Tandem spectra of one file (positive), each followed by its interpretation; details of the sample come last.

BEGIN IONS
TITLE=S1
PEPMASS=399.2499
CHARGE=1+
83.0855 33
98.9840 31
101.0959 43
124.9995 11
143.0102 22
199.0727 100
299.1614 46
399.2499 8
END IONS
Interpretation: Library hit: Tri(butoxyethyl)phosphate; C18H39O7P; [M+H]+; CCCCOCCOP(=O)(OCCOCCCC)OCCOCCCC. Class: Organic acids and derivatives / Organic phosphoric acids and derivatives. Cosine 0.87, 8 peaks. It comes off at 6.1 min.
Fragment ions: m/z 83.0855 C6H11+; m/z 98.9840 H4O4P+; m/z 101.0959 C6H13O+; m/z 124.9995 C2H6O4P+; m/z 143.0102 C2H8O5P+; m/z 199.0727 C6H16O5P+; m/z 299.1614 C12H28O6P+; m/z 399.2499 C18H40O7P+ (precursor)

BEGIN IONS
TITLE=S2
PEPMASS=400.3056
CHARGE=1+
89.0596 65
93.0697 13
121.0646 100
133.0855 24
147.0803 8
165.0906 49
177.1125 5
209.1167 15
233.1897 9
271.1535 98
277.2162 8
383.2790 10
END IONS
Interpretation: Ion formula C22H42NO5+; adduct and structure open. Likely class: Benzene and substituted derivatives. Confidence 1.00. It comes off at 6.0 min.
Fragment ions: m/z 93.0697 C7H9+; m/z 121.0646 C8H9O+; m/z 147.0803 C10H11O+; m/z 165.0906 C10H13O2+; m/z 209.1167 C12H17O3+; m/z 271.1535 C14H23O5+; m/z 383.2790 C22H39O5+ loss of NH3

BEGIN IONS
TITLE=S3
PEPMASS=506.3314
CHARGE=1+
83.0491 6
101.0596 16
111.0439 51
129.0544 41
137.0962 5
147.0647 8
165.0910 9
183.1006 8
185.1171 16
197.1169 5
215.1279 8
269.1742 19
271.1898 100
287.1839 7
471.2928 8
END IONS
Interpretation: C25H48NO9+; most likely C25H44O9 as [M+NH4]+. No structure assigned. Confidence 0.98. It comes off at 6.0 min.
Fragment ions: m/z 83.0491 C5H7O+; m/z 101.0596 C5H9O2+; m/z 111.0439 C6H7O2+; m/z 129.0544 C6H9O3+; m/z 137.0962 C9H13O+; m/z 147.0647 C6H11O4+; m/z 165.0910 C10H13O2+; m/z 183.1006 C10H15O3+; m/z 185.1171 C10H17O3+; m/z 197.1169 C11H17O3+; m/z 215.1279 C11H19O4+; m/z 269.1742 C15H25O4+; m/z 271.1898 C15H27O4+; m/z 287.1839 C15H27O5+

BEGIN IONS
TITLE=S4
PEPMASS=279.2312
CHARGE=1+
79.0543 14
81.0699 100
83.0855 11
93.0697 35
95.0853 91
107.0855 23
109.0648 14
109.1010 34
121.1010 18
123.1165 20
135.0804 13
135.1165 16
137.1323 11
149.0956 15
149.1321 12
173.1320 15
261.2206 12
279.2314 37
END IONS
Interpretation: Ion formula C18H31O2+; adduct and structure open. Likely class: Fatty Acyls. Possibly formed in the source. Confidence 1.00. It comes off at 5.9 min.
Fragment ions: m/z 79.0543 C6H7+; m/z 81.0699 C6H9+; m/z 83.0855 C6H11+; m/z 93.0697 C7H9+; m/z 95.0853 C7H11+; m/z 107.0855 C8H11+; m/z 109.0648 C7H9O+; m/z 109.1010 C8H13+; m/z 121.1010 C9H13+; m/z 123.1165 C9H15+; m/z 135.0804 C9H11O+; m/z 135.1165 C10H15+; m/z 137.1323 C10H17+; m/z 149.0956 C10H13O+; m/z 149.1321 C11H17+; m/z 261.2206 C18H29O+ loss of H2O; m/z 279.2314 C18H31O2+ (precursor)

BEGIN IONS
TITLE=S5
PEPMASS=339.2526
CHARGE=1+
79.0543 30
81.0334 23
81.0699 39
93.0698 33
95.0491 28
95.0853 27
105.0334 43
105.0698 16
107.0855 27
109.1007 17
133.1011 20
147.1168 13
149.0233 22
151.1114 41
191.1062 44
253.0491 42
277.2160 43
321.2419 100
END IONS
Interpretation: C20H35O4+; most likely C20H34O4 as [M+H]+. No structure assigned. Confidence 0.88. It comes off at 6.2 min.
Fragment ions: m/z 79.0543 C6H7+; m/z 81.0334 C5H5O+; m/z 81.0699 C6H9+; m/z 93.0698 C7H9+; m/z 95.0491 C6H7O+; m/z 95.0853 C7H11+; m/z 105.0334 C7H5O+; m/z 105.0698 C8H9+; m/z 107.0855 C8H11+; m/z 109.1007 C8H13+; m/z 133.1011 C10H13+; m/z 147.1168 C11H15+; m/z 151.1114 C10H15O+; m/z 277.2160 C18H29O2+ loss of C2H6O2; m/z 321.2419 C20H33O3+ loss of H2O

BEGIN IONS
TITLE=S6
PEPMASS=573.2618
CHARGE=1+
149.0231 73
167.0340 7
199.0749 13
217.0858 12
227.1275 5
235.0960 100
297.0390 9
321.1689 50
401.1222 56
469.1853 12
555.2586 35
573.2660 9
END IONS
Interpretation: No confident match or formula. It comes off at 6.1 min.

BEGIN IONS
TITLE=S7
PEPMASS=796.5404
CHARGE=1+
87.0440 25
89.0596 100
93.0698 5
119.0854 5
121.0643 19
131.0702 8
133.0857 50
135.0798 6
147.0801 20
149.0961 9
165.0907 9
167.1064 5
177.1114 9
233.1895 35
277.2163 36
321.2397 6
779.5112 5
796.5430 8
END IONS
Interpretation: C40H78NO14+; most likely C40H74O14 as [M+NH4]+. No structure assigned. Likely class: Benzene and substituted derivatives. Confidence 0.95. It comes off at 6.0 min.
Fragment ions: m/z 87.0440 C4H7O2+; m/z 89.0596 C4H9O2+; m/z 93.0698 C7H9+; m/z 119.0854 C9H11+; m/z 121.0643 C8H9O+; m/z 131.0702 C6H11O3+; m/z 133.0857 C6H13O3+; m/z 135.0798 C9H11O+; m/z 147.0801 C10H11O+; m/z 149.0961 C10H13O+; m/z 165.0907 C10H13O2+; m/z 167.1064 C10H15O2+; m/z 177.1114 C8H17O4+; m/z 233.1895 C16H25O+; m/z 277.2163 C18H29O2+; m/z 779.5112 C40H75O14+ loss of NH3; m/z 796.5430 C40H78NO14+ (precursor)
Chance of each structure for C40H74O14 [M+NH4]+: Triton X-100.13, CC(C)(C)CC(C)(C)c1ccc(OCCOCCOCCOCCOCCOCCOCCOCCOCCOCCOCCOCCOCCO)cc1: 0.48; CCCCCCCCc1ccc(OCCOCCOCCOCCOCCOCCOCCOCCOCCOCCOCCOCCOCCO)cc1: 0.15; none of these: 0.37

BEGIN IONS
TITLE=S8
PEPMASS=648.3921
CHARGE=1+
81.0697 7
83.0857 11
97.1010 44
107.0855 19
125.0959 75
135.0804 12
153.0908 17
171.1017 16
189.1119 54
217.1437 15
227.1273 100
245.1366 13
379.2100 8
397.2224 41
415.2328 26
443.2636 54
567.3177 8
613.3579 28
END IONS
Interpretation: C32H58NO12+; most likely C32H54O12 as [M+NH4]+. No structure assigned. Confidence 0.92. It comes off at 6.0 min.
Fragment ions: m/z 81.0697 C6H9+; m/z 83.0857 C6H11+; m/z 97.1010 C7H13+; m/z 107.0855 C8H11+; m/z 125.0959 C8H13O+; m/z 135.0804 C9H11O+; m/z 153.0908 C9H13O2+; m/z 171.1017 C9H15O3+; m/z 189.1119 C9H17O4+; m/z 217.1437 C11H21O4+; m/z 227.1273 C12H19O4+; m/z 397.2224 C21H33O7+; m/z 415.2328 C21H35O8+; m/z 443.2636 C23H39O8+; m/z 613.3579 C32H53O11+ loss of H2O + NH3

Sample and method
Source given for the study: Homo sapiens
Acquired on: Q Exactive
Study design: Surface swabs from homes were collected with ethanol-moistened swabs and extracted with ethanol to characterise the chemistry of the indoor human habitat. Runs are swab samples from surfaces plus solvent blanks.
Preparation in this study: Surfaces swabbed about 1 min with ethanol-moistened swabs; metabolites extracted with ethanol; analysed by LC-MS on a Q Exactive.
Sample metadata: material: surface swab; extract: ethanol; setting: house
Project: Homechem LCMS data
Accession: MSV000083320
